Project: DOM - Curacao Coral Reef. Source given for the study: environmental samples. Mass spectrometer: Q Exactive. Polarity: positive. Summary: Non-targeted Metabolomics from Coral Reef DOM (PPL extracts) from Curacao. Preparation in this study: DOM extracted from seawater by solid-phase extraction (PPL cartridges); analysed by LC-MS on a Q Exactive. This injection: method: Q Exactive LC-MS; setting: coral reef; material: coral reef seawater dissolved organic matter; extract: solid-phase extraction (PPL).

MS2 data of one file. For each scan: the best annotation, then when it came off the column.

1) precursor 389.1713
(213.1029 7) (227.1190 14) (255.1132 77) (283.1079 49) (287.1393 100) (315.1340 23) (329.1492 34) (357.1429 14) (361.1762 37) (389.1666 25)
Ion C20H25N2O6+, likely [M+H]+ of C20H24N2O6; structure open. Estimated probability 0.90. tR 7.74 min.
Fragment ions: 389.1666 precursor; 361.1762 C19H25N2O5+ loss of CO; 329.1492 C18H21N2O4+ loss of C2H4O2; 315.1340 C17H19N2O4+ loss of C3H6O2; 287.1393 C16H19N2O3+; 283.1079 C16H15N2O3+; 255.1132 C15H15N2O2+; 213.1029 C13H13N2O+

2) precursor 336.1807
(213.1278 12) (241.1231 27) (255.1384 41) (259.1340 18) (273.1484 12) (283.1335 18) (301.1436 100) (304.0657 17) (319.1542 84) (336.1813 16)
Ion formula C18H26NO5+; adduct and structure open. Estimated probability 1.00. tR 7.04 min.
Fragment ions: 336.1813 precursor; 319.1542 C18H23O5+ loss of NH3; 301.1436 C18H21O4+ loss of H2O + NH3; 283.1335 C18H19O3+ loss of 2 H2O + NH3; 273.1484 C17H21O3+ loss of CH5NO2; 255.1384 C17H19O2+ loss of CH7NO3; 241.1231 C16H17O2+ loss of C2H9NO3; 213.1278 C15H17O+

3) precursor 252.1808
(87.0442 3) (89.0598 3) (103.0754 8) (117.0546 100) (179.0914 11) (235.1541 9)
Ion formula C11H26NO5+; adduct and structure open. Estimated probability 1.00. tR 7.08 min.
Fragment ions: 235.1541 C11H23O5+ loss of NH3; 179.0914 C7H15O5+ loss of C4H11N; 117.0546 C5H9O3+; 103.0754 C5H11O2+

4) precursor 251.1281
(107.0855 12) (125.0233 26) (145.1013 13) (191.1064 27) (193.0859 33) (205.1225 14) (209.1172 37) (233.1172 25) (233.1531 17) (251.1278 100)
Ion formula C14H19O4+; adduct and structure open. Estimated probability 1.00. tR 7.00 min.
Fragment ions: 251.1278 precursor; 233.1172 C14H17O3+ loss of H2O; 209.1172 C12H17O3+ loss of C2H2O; 205.1225 C13H17O2+ loss of CH2O2; 193.0859 C11H13O3+ loss of C3H6O; 191.1064 C12H15O2+ loss of C2H4O2; 145.1013 C11H13+; 125.0233 C6H5O3+; 107.0855 C8H11+

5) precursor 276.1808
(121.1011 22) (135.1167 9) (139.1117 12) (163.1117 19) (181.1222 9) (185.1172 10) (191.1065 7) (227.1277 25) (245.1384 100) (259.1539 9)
Ion formula C13H26NO5+; adduct and structure open. Estimated probability 1.00. tR 7.20 min.
Fragment ions: 259.1539 C13H23O5+ loss of NH3; 245.1384 C12H21O5+ loss of CH5N; 227.1277 C12H19O4+ loss of CH7NO; 191.1065 C12H15O2+ loss of CH11NO3; 185.1172 C10H17O3+ loss of C3H9NO2; 181.1222 C11H17O2+ loss of C2H9NO3; 163.1117 C11H15O+; 139.1117 C9H15O+; 135.1167 C10H15+; 121.1011 C9H13+

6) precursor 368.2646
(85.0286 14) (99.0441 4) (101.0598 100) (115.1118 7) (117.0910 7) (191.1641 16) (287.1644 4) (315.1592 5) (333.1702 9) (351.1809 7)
Ion C17H38NO7+, likely [M+NH4]+ of C17H34O7; structure open. Estimated probability 0.94. tR 7.21 min.
Fragment ions: 191.1641 C10H23O3+; 117.0910 C6H13O2+; 115.1118 C7H15O+; 101.0598 C5H9O2+; 85.0286 C4H5O2+

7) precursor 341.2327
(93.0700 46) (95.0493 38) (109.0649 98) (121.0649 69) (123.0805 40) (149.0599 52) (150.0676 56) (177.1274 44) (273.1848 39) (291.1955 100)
Ion C19H33O5+, likely [M+H]+ of C19H32O5; structure open. Estimated probability 0.92. tR 7.65 min.
Fragment ions: 291.1955 C18H27O3+ loss of CH6O2; 273.1848 C18H25O2+ loss of CH8O3; 177.1274 C12H17O+; 150.0676 C9H10O2+•; 149.0599 C9H9O2+; 123.0805 C8H11O+; 121.0649 C8H9O+; 109.0649 C7H9O+; 95.0493 C6H7O+; 93.0700 C7H9+

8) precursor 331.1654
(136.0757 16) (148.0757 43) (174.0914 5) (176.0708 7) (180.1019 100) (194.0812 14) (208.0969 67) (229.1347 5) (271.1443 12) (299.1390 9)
Ion formula C18H23N2O4+; adduct and structure open. Estimated probability 1.00. tR 6.97 min.
Fragment ions: 299.1390 C17H19N2O3+ loss of CH4O; 271.1443 C16H19N2O2+ loss of C2H4O2; 208.0969 C11H14NO3+; 194.0812 C10H12NO3+; 180.1019 C10H14NO2+; 176.0708 C10H10NO2+; 174.0914 C11H12NO+; 148.0757 C9H10NO+; 136.0757 C8H10NO+

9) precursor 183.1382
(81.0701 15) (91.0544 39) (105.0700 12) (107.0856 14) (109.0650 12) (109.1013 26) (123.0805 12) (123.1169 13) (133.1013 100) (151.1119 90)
Ion C11H19O2+, likely [M+H]+ of C11H18O2; structure open. Estimated probability 0.84. tR 7.78 min.
Fragment ions: 151.1119 C10H15O+ loss of CH4O; 133.1013 C10H13+ loss of CH6O2; 123.1169 C9H15+ loss of C2H4O2; 123.0805 C8H11O+ loss of C3H8O; 109.1013 C8H13+ loss of C3H6O2; 109.0650 C7H9O+ loss of C4H10O; 107.0856 C8H11+ loss of C3H8O2; 105.0700 C8H9+ loss of C3H10O2; 91.0544 C7H7+ loss of C4H12O2; 81.0701 C6H9+

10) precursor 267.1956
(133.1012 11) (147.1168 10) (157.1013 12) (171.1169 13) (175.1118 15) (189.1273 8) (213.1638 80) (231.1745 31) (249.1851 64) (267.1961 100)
Ion C16H27O3+, likely [M+H]+ of C16H26O3; structure open. Estimated probability 0.95. tR 7.39 min.
Fragment ions: 267.1961 precursor; 249.1851 C16H25O2+ loss of H2O; 231.1745 C16H23O+ loss of 2 H2O; 213.1638 C16H21+ loss of 3 H2O; 189.1273 C13H17O+ loss of C3H10O2; 171.1169 C13H15+ loss of C3H12O3; 147.1168 C11H15+; 133.1012 C10H13+

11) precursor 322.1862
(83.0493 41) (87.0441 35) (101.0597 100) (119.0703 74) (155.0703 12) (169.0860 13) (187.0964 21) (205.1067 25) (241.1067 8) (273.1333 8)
Ion C14H28NO7+, likely [M+NH4]+ of C14H24O7; structure open. Estimated probability 0.99. tR 7.14 min.
Candidates for C14H24O7 [M+NH4]+, with the chance of each: COC(=O)CC(C)OC(=O)CC(C)OC(=O)CC(C)OC, p=0.14; other, p=0.86
Fragment ions: 273.1333 C13H21O6+ loss of CH7NO; 241.1067 C12H17O5+ loss of C2H11NO2; 205.1067 C9H17O5+; 187.0964 C9H15O4+; 169.0860 C9H13O3+; 155.0703 C8H11O3+; 119.0703 C5H11O3+; 101.0597 C5H9O2+; 87.0441 C4H7O2+; 83.0493 C5H7O+
